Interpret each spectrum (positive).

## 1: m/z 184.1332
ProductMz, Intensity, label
55.0549, 194, C4H7+
57.0705, 155, C4H9+
69.0705, 470, C5H9+
79.0545, 215, C6H7+
81.0703, 329, C6H9+
83.0496, 180, C5H7O+
93.0704, 431, C7H9+ (C3H9NO2 lost)
95.0858, 203, C7H11+ (C3H7NO2 lost)
97.0651, 216, C6H9O+ (C4H9NO lost)
97.1014, 558, C7H13+ (C3H5NO2 lost)
100.0758, 199, C5H10NO+ (C5H8O lost)
107.0854, 183, C8H11+ (C2H7NO2 lost)
121.1013, 999, C9H13+ (CH5NO2 lost)
138.1276, 545, C9H16N+ (CH2O2 lost)
139.1118, 473, C9H15O+ (CH3NO lost)
149.0959, 145, C10H13O+ (H2O + NH3 lost)
156.1380, 209, C9H18NO+ (CO lost)
184.1331, 602, precursor
-> Ion formula C10H18NO2+; adduct and structure open. Eluted at 5.8 min.
Chance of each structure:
azacycloundecane-2,11-dione, O=C1CCCCCCCCC(=O)N1 as [M+H]+ 8%
10-amino-10-oxodecanoic acid, NC(=O)CCCCCCCCC(=O)O as [M+H-H2O]+ 5%
none of these 87%

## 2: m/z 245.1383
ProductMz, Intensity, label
55.0549, 316, C4H7+
57.0342, 238, C3H5O+
67.0548, 170, C5H7+
69.0340, 73, C4H5O+
79.0548, 128, C6H7+
81.0702, 105, C6H9+
83.0860, 394, C6H11+
93.0705, 62, C7H9+
97.1016, 999, C7H13+
107.0858, 265, C8H11+
109.1016, 65, C8H13+
125.0962, 932, C8H13O+
135.0804, 103, C9H11O+
153.0902, 67, 
171.1014, 73, C9H15O3+ (C3H6O2 lost)
189.1120, 472, C9H17O4+ (C3H4O lost)
219.1912, 65, 
245.1370, 246, precursor
-> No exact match. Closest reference: Diethyl 2-methyl-3-oxosuccinate, CCOC(=O)C(=O)C(C)C(=O)OCC ([M+H]+ 203.0914), shifted by +42.0470 (+C3H6). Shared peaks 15, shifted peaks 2. Formula C12H20O5, [M+H]+. Treat the relationship as a lead only. Eluted at 5.8 min.

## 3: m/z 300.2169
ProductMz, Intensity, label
57.0706, 87, C4H9+
74.0970, 999, C4H12N+
74.9338, 61, 
104.1235, 52, 
155.0193, 48, 
218.8928, 201, 
-> Ion formula C16H30NO4+; adduct and structure open. Eluted at 6.0 min.

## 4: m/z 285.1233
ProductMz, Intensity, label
67.0547, 54, C5H7+
212.1076, 128, C14H14NO+ (C2H3NO2 lost)
213.0656, 42, C12H9N2O2+ (C4H8O lost)
214.1247, 75, 
215.0816, 267, C12H11N2O2+ (C4H6O lost)
215.1168, 105, 
218.9777, 47, 
226.0853, 42, 
228.0893, 179, C13H12N2O2+•
229.0974, 175, C13H13N2O2+ (C3H4O lost)
229.1332, 119, C14H17N2O+ (C2O2 lost)
240.1016, 45, C15H14NO2+ (CH3NO lost)
242.1047, 101, C14H14N2O2+•
243.1128, 725, C14H15N2O2+ (C2H2O lost)
257.1284, 716, C15H17N2O2+ (CO lost)
268.9782, 112, 
270.9801, 70, 
285.1234, 999, precursor
-> Ion formula C16H17N2O3+; adduct and structure open. Eluted at 6.0 min.

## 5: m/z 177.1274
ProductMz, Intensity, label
59.0498, 563, C3H7O+
69.0707, 211, C5H9+
81.0704, 152, C6H9+ (C6H8O lost)
83.0862, 143, C6H11+ (C6H6O lost)
91.0548, 146, C7H7+ (C5H10O lost)
93.0704, 263, C7H9+ (C5H8O lost)
95.0861, 372, C7H11+ (C5H6O lost)
107.0858, 487, C8H11+ (C4H6O lost)
109.1018, 130, C8H13+ (C4H4O lost)
117.0702, 115, C9H9+ (C3H8O lost)
119.0859, 136, C9H11+ (C3H6O lost)
121.1014, 771, C9H13+ (C3H4O lost)
131.0853, 350, C10H11+ (C2H6O lost)
135.0806, 105, C9H11O+ (C3H6 lost)
135.1169, 185, C10H15+ (C2H2O lost)
149.0964, 189, C10H13O+ (C2H4 lost)
159.1167, 497, C12H15+ (H2O lost)
177.1276, 999, precursor
-> Ion formula C12H17O+; adduct and structure open. Eluted at 6.1 min.

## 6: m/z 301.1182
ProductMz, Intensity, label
210.0918, 70, C14H12NO+ (C2H5NO3 lost)
213.1022, 59, C13H13N2O+ (C3H4O3 lost)
226.0738, 60, 
227.0818, 83, C13H11N2O2+ (C3H6O2 lost)
227.1179, 265, C14H15N2O+ (C2H2O3 lost)
240.0893, 117, C14H12N2O2+•
241.0972, 323, C14H13N2O2+ (C2H4O2 lost)
255.1128, 999, C15H15N2O2+ (CH2O2 lost)
273.1226, 65, 
283.1071, 250, 
301.1174, 113, precursor
-> Ion formula C16H17N2O4+; adduct and structure open. Eluted at 6.1 min.

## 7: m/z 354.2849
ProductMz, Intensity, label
57.0338, 44, C3H5O+
59.0498, 999, C3H7O+
72.0810, 62, 
74.0967, 139, 
91.0576, 103, 
117.0913, 274, C6H13O2+
175.1326, 55, C9H19O3+
224.2533, 76, 
230.8360, 54, 
238.9897, 50, 
-> C17H40NO6+; most likely C17H36O6 as [M+NH4]+. No structure assigned. Eluted at 6.1 min.
Chance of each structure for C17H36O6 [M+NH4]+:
CCOCC(C)OCC(C)OCC(C)OCC(C)OCC(C)O 46%
CCOC(C)COC(C)COC(C)COC(C)COC(C)CO 29%
none of these 25%

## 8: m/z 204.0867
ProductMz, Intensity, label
61.0291, 97, C2H5O2+
84.0449, 906, C4H6NO+
96.0448, 64, C5H6NO+
98.0605, 63, C5H8NO+
126.0551, 999, C6H8NO2+ (C2H6O3 lost)
138.0550, 540, C7H8NO2+ (CH6O3 lost)
144.0657, 159, C6H10NO3+ (C2H4O2 lost)
168.0658, 52, C8H10NO3+ (2 H2O lost)
204.0868, 61, precursor
-> Ion formula C8H14NO5+; adduct and structure open. Eluted at 6.1 min.

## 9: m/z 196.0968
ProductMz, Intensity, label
124.0758, 391, C7H10NO+ (C3H4O2 lost)
136.0758, 835, C8H10NO+ (C2H4O2 lost)
164.0705, 999, C9H10NO2+ (CH4O lost)
172.9923, 100, 
-> Ion formula C10H14NO3+; adduct and structure open. Eluted at 6.2 min.

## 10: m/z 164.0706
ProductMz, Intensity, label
55.9351, 40, 
80.9453, 46, 
81.9455, 42, 
105.0703, 251, C8H9+ (CHNO2 lost)
117.9662, 54, 
122.0966, 61, 
136.0758, 999, C8H10NO+ (CO lost)
139.9823, 51, 
140.9823, 164, 
164.0701, 177, precursor
-> Ion formula C9H10NO2+; adduct and structure open. Possibly formed in the source. Eluted at 6.2 min.

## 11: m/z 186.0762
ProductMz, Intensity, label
55.0550, 78, C4H7+
67.0549, 316, C5H7+
71.0497, 79, C4H7O+
81.0704, 569, C6H9+
84.0448, 61, C4H6NO+
85.0652, 99, C5H9O+
96.0449, 144, C5H6NO+ (C3H6O3 lost)
98.0606, 119, C5H8NO+ (C3H4O3 lost)
109.0288, 67, C6H5O2+ (C2H7NO2 lost)
109.1014, 66, 
123.1171, 127, 
126.0551, 269, C6H8NO2+ (C2H4O2 lost)
133.1012, 98, 
138.0550, 999, C7H8NO2+ (CH4O2 lost)
144.0656, 439, C6H10NO3+ (C2H2O lost)
151.1118, 75, 
168.0655, 140, C8H10NO3+ (H2O lost)
186.0756, 162, precursor
-> Ion formula C8H12NO4+; adduct and structure open. Eluted at 6.2 min.

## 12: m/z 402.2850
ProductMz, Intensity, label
57.0706, 84, C4H9+
70.0659, 43, C4H8N+
74.0970, 999, C4H12N+
86.0970, 148, C5H12N+
98.0599, 44, C5H8NO+
116.0705, 48, C5H10NO2+
120.0809, 42, C8H10N+
231.8911, 45, 
303.3401, 52, 
-> Ion formula C21H40NO6+; adduct and structure open. Eluted at 6.2 min.

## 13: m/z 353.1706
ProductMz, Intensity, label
59.0498, 69, C3H7O+
162.0551, 156, C9H8NO2+
164.0706, 48, C9H10NO2+
190.0498, 73, C10H8NO3+
206.0817, 124, C11H12NO3+
220.0975, 44, C12H14NO3+
222.0768, 116, C11H12NO4+
230.1165, 69, 
234.0767, 187, C12H12NO4+
258.1124, 999, C15H16NO3+ (C2H9NO3 lost)
266.1017, 84, 
286.1069, 196, 
303.1345, 181, C16H19N2O4+ (CH6O2 lost)
318.1331, 46, 
336.1438, 82, 
-> Ion formula C17H25N2O6+; adduct and structure open. Eluted at 6.3 min.

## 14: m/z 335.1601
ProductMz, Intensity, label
109.0526, 274, C6H7NO+•
124.0763, 153, C7H10NO+
140.0706, 183, C7H10NO2+
151.0629, 215, C8H9NO2+•
152.0706, 550, C8H10NO2+
154.0863, 203, C8H12NO2+
164.0701, 111, C9H10NO2+
178.0499, 264, C9H8NO3+
216.1019, 138, C13H14NO2+
243.1128, 470, C14H15N2O2+ (C3H8O3 lost)
244.0962, 108, 
257.1283, 410, C15H17N2O2+ (C2H6O3 lost)
258.1125, 755, C15H16NO3+ (C2H7NO2 lost)
261.1231, 124, C14H17N2O3+ (C3H6O2 lost)
275.1387, 188, C15H19N2O3+ (C2H4O2 lost)
285.1235, 999, C16H17N2O3+ (CH6O2 lost)
286.1068, 229, 
303.1339, 694, C16H19N2O4+ (CH4O lost)
-> C17H23N2O5+; most likely C17H22N2O5 as [M+H]+. No structure assigned. Eluted at 6.3 min.

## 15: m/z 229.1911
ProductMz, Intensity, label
67.0549, 59, C5H7+
69.0705, 62, C5H9+
81.0704, 51, C6H9+
83.0860, 101, C6H11+
93.0702, 50, C7H9+
95.0859, 55, C7H11+
97.0649, 42, C6H9O+
109.1014, 59, C8H13+
149.1326, 202, C11H17+ (CH8N2O2 lost)
166.1591, 256, C11H20N+ (CH5NO2 lost)
167.1434, 82, C11H19O+ (CH6N2O lost)
184.1703, 73, C11H22NO+ (CH3NO lost)
212.1646, 999, C12H22NO2+ (NH3 lost)
-> C12H25N2O2+; most likely C12H21NO2 as [M+NH4]+. No structure assigned. Eluted at 6.3 min.

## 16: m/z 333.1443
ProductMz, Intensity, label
212.0940, 101, C13H12N2O+•
213.1022, 141, C13H13N2O+
214.1099, 97, 
227.1179, 976, C14H15N2O+
238.1103, 61, 
240.0883, 61, 
241.1335, 94, C15H17N2O+ (C2H4O4 lost)
245.1288, 146, C14H17N2O2+ (C3H4O3 lost)
254.1051, 228, C15H14N2O2+•
255.1127, 512, C15H15N2O2+ (C2H6O3 lost)
269.1283, 413, C16H17N2O2+ (CH2O2 + H2O lost)
271.1076, 77, C15H15N2O3+ (C2H6O2 lost)
271.1442, 69, C16H19N2O2+ (CH2O3 lost)
272.1155, 977, C15H16N2O3+•
273.1232, 175, C15H17N2O3+ (C2H4O2 lost)
286.1319, 60, 
287.1389, 999, C16H19N2O3+ (CH2O2 lost)
315.1335, 261, 
-> C17H21N2O5+; most likely C17H20N2O5 as [M+H]+. No structure assigned. Eluted at 6.3 min.

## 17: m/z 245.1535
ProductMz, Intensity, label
79.0546, 129, C6H7+
81.0702, 106, C6H9+
91.0544, 111, C7H7+
93.0701, 130, C7H9+
105.0698, 146, C8H9+
117.0699, 147, C9H9+
129.0701, 215, C10H9+
131.0859, 279, C10H11+
143.0857, 379, C11H11+
145.1015, 231, C11H13+
157.1006, 225, C12H13+ (C4H8O2 lost)
171.1165, 125, C13H15+ (C3H6O2 lost)
183.1166, 208, C14H15+ (C2H6O2 lost)
185.1324, 999, C14H17+ (C2H4O2 lost)
199.1476, 160, C15H19+ (CH2O2 lost)
209.1320, 107, C16H17+ (2 H2O lost)
227.1427, 165, C16H19O+ (H2O lost)
245.1535, 739, precursor
-> Ion formula C16H21O2+; adduct and structure open. Eluted at 6.3 min.

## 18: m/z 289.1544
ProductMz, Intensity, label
136.0758, 443, C8H10NO+
138.0914, 331, C8H12NO+
152.0705, 47, C8H10NO2+
164.0706, 999, C9H10NO2+
-> Ion formula C16H21N2O3+; adduct and structure open. Eluted at 6.4 min.

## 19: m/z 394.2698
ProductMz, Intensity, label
74.0970, 300, C4H12N+
136.0754, 60, C8H10NO+
138.0915, 283, C8H12NO+
152.0706, 260, C8H10NO2+
164.0706, 999, C9H10NO2+
184.0968, 108, C9H14NO3+
196.0968, 343, C10H14NO3+
289.1543, 76, 
321.1805, 156, 
-> C21H36N3O4+ fits the precursor and fragments; [M+H]+ of C21H35N3O4. Structure not assigned. Eluted at 6.4 min.

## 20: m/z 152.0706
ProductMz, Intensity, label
81.0705, 61, C6H9+ (C2HNO2 lost)
96.0813, 101, C6H10N+ (C2O2 lost)
124.0759, 999, C7H10NO+ (CO lost)
152.0705, 383, precursor
-> Ion formula C8H10NO2+; adduct and structure open. Eluted at 6.4 min.

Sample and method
Organism: Tolypothrix tenuis SAG 94.79
MS platform: Q Exactive HF
Material: culture supernatant
Setting: shaking flask culture
Extract: solid phase extraction
Dataset: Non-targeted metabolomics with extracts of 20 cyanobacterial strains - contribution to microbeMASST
